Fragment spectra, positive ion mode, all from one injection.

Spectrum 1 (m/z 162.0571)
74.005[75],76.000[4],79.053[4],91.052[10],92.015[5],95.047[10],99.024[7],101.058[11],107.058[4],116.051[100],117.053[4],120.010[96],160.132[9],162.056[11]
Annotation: C6H12NO2S+; most likely C6H11NO2S as [M+H]+. No structure assigned. Class: Carboxylic acids and derivatives. Confidence 0.96. It comes off at 20 s.
Candidates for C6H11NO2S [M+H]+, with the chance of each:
S-allyl-L-cysteine, C=CCSCC(N)C(=O)O (37%)
something else (63%)
Peak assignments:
m/z 74.005 C2H4NS+ (loss of C4H8O2)
m/z 92.015 C2H6NOS+ (loss of C4H6O)
m/z 101.058 C5H9O2+ (loss of CH3NS)
m/z 116.051 C5H10NS+ (loss of CH2O2)
m/z 120.010 C3H6NO2S+ (loss of C3H6)
m/z 162.056 C6H12NO2S+ precursor

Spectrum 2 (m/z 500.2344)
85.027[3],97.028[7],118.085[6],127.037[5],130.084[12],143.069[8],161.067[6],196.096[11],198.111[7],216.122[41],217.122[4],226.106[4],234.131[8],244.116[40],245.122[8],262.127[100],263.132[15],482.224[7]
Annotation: C20H38NO13+; most likely C20H37NO13 as [M+H]+. No structure assigned. Confidence 0.95. It comes off at 24 s.
Peak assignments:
m/z 97.028 C5H5O2+
m/z 118.085 C5H12NO2+
m/z 127.037 C6H7O3+
m/z 143.069 C7H11O3+
m/z 196.096 C10H14NO3+
m/z 198.111 C10H16NO3+
m/z 216.122 C10H18NO4+
m/z 234.131 C10H20NO5+
m/z 244.116 C11H18NO5+
m/z 262.127 C11H20NO6+

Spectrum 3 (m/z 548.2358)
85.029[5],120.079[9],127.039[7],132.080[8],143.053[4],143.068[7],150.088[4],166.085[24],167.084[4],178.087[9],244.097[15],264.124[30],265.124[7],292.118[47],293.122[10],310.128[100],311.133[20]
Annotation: No confident match or formula. It comes off at 60 s.

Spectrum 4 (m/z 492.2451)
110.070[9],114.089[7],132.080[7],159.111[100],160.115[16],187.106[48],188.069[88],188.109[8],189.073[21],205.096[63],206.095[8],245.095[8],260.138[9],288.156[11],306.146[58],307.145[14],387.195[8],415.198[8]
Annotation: C23H34N5O7+; most likely C23H33N5O7 as [M+H]+. No structure assigned. Confidence 0.96. It comes off at 185 s.
Candidates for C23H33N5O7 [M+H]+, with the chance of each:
CC(C)C(NC(=O)C(N)CO)C(=O)NC(C(=O)NC(Cc1c[nH]c2ccccc12)C(=O)O)C(C)O (in silico) (21%)
something else (79%)
Peak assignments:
m/z 110.070 C5H8N3+
m/z 132.080 C9H10N+
m/z 159.111 C7H15N2O2+
m/z 187.106 C8H15N2O3+
m/z 188.069 C11H10NO2+
m/z 205.096 C11H13N2O2+
m/z 206.095 C15H12N+
m/z 245.095 C18H13O+
m/z 260.138 C14H18N3O2+
m/z 306.146 C20H20NO2+ (loss of C3H14N4O5)

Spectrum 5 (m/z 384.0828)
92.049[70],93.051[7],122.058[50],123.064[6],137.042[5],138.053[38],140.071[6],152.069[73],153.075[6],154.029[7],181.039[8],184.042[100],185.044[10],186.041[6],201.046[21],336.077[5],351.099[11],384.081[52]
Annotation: C16H16F2N3O4S+; most likely C16H15F2N3O4S as [M+H]+. No structure assigned. Class: Benzimidazoles. Confidence 0.91. It comes off at 205 s.
Candidates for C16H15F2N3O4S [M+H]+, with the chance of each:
COc1ccnc(CSn2cnc3c2CCC2=C3OC(F)(F)O2)c1OC (16%)
COc1ccnc(CSc2nc3cc(OC(F)F)c(O)cc3[nH]2)c1OC (in silico) (9%)
Pantoprazole, COc1ccnc(CS(=O)c2nc3cc(OC(F)F)ccc3[nH]2)c1OC (4%)
something else (71%)
Peak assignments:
m/z 92.049 C6H6N+
m/z 122.058 C7H8NO+
m/z 123.064 C4H11O4+
m/z 138.053 C7H8NO2+
m/z 140.071 C4H11FNO3+
m/z 152.069 C8H10NO2+
m/z 336.077 C15H12F2N3O4+ (loss of CH4S)
m/z 351.099 C16H15F2N3O4+•
m/z 384.081 C16H16F2N3O4S+ precursor

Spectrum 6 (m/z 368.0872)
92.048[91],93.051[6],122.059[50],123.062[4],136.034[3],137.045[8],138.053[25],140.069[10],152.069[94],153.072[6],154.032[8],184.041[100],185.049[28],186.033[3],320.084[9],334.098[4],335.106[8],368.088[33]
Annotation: Pantoprazole sulfide, C16H15F2N3O3S, [M+H]+, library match (level 2). SMILES c1cc(OC(F)F)cc2nc(SCc3nccc(OC)c3OC)[nH]c12. It comes off at 241 s.
Peak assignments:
m/z 92.048 C6H6N+
m/z 122.059 C7H8NO+
m/z 138.053 C7H8NO2+ from *c1nccc(OC)c1OC
m/z 152.069 C8H10NO2+ from *Cc1nccc(OC)c1OC
m/z 184.041 C8H10NO2S+ from *SCc1nccc(OC)c1OC
m/z 185.049 C11H6FN2+ (loss of C5H10FNO3S)
m/z 334.098 C16H14F2N3O3+ (loss of H2S)
m/z 368.088 C16H16F2N3O3S+ precursor

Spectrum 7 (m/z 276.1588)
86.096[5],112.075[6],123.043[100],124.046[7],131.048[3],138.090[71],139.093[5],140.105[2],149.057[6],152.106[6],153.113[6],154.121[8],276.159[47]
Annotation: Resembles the [M+H]+ spectrum of Piperanine (O=C(C=CCCc1ccc2c(c1)OCO2)N1CCCCC1, m/z 288.1594); the precursor differs by -C. That gives C16H21NO3 ([M+H]+). The formula is firmer than the structure. It comes off at 252 s.
Peak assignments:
m/z 86.096 C5H12N+ (loss of C11H10O3)
m/z 112.075 C6H10NO+ (loss of C10H12O2)
m/z 123.043 C7H7O2+ (loss of C9H15NO)
m/z 131.048 C9H7O+ (loss of C7H15NO2)
m/z 138.090 C8H12NO+ (loss of C8H10O2)
m/z 152.106 C9H14NO+ (loss of C7H8O2)
m/z 154.121 C9H16NO+ (loss of C7H6O2)
m/z 276.159 C16H22NO3+ precursor

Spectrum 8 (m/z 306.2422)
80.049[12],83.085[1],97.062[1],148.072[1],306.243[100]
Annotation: Composition C19H32NO2+; not identified further. Confidence 0.99. It comes off at 280 s.
Peak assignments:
m/z 80.049 C5H6N+
m/z 83.085 C6H11+
m/z 306.243 C19H32NO2+ precursor

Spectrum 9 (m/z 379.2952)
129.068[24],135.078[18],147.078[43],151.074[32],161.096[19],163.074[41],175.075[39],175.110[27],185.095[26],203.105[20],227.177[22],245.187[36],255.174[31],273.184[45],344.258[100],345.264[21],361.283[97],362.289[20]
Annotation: C22H39N2O3+; most likely C22H38N2O3 as [M+H]+. No structure assigned. Confidence 0.77. It comes off at 293 s.
Peak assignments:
m/z 129.068 C10H9+
m/z 135.078 C9H11O+
m/z 151.074 C9H11O2+
m/z 163.074 C10H11O2+
m/z 175.075 C11H11O2+
m/z 175.110 C12H15O+
m/z 185.095 C13H13O+ (loss of C9H26N2O2)
m/z 203.105 C13H15O2+ (loss of C9H24N2O)
m/z 245.187 C17H25O+ (loss of C5H14N2O2)
m/z 344.258 C22H34NO2+ (loss of H2O + NH3)
m/z 361.283 C22H37N2O2+ (loss of H2O)

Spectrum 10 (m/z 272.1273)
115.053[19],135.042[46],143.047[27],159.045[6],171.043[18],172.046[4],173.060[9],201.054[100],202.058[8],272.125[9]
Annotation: C16H17NO3, seen as [M+H]+. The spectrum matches Piperyline, O=C(C=CC=Cc1ccc2c(c1)OCO2)N1CCCC1 (MSI level 2). Belongs to Organoheterocyclic compounds / Benzodioxoles. It comes off at 303 s.
Peak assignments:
m/z 115.053 C9H7+ (loss of C7H11NO3)
m/z 135.042 C8H7O2+ (loss of C8H11NO)
m/z 143.047 C10H7O+ (loss of C6H11NO2)
m/z 171.043 C11H7O2+ (loss of C5H11NO)
m/z 201.054 C12H9O3+ from *C(=O)C=CC=Cc1ccc2c(c1)OCO2
m/z 272.125 C16H18NO3+ precursor

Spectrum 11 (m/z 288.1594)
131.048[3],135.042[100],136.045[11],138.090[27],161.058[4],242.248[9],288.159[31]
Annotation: [M+H]+, C17H21NO3, O=C(C=CCCc1ccc2c(c1)OCO2)N1CCCCC1, Piperanine [level 2] No standard was run, so an isomer is possible. Compound class: Benzodioxoles. It comes off at 326 s.
Peak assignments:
m/z 131.048 C9H7O+ (loss of C8H15NO2)
m/z 135.042 C8H7O2+ methylenedioxybenzyl or methoxybenzoyl
m/z 138.090 C8H12NO+ from *C=CC(=O)N1CCCCC1
m/z 161.058 C10H9O2+ (loss of C7H13NO)
m/z 288.159 C17H22NO3+ precursor

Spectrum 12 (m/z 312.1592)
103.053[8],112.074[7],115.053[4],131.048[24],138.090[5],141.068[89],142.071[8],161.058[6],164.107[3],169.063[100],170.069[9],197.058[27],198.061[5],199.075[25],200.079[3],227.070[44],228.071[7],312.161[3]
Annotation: Composition C19H22NO3+; not identified further. Class: Benzodioxoles. Confidence 1.00. It comes off at 361 s.
Peak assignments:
m/z 103.053 C8H7+
m/z 112.074 C6H10NO+
m/z 131.048 C9H7O+ (loss of C10H15NO2)
m/z 138.090 C8H12NO+ (loss of C11H10O2)
m/z 141.068 C11H9+ (loss of C8H13NO3)
m/z 161.058 C10H9O2+ (loss of C9H13NO)
m/z 169.063 C12H9O+ (loss of C7H13NO2)
m/z 197.058 C13H9O2+ (loss of C6H13NO)
m/z 199.075 C13H11O2+ (loss of C6H11NO)
m/z 227.070 C14H11O3+ (loss of C5H11N)
m/z 312.161 C19H22NO3+ precursor

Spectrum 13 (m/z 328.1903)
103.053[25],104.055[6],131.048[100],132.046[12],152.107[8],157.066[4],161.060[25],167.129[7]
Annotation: Composition C20H26NO3+; not identified further. Class: Benzodioxoles. Confidence 1.00. It comes off at 378 s.
Peak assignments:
m/z 103.053 C8H7+
m/z 131.048 C9H7O+ (loss of C11H19NO2)
m/z 152.107 C9H14NO+ (loss of C11H12O2)
m/z 161.060 C10H9O2+ (loss of C10H17NO)

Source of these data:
Organism or sample type: Homo sapiens
MS platform: impact
Clinical group: Crohn's disease
Treatment: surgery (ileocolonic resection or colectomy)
Material: feces
Data set: SEED Grants - IBD Fecal
Repository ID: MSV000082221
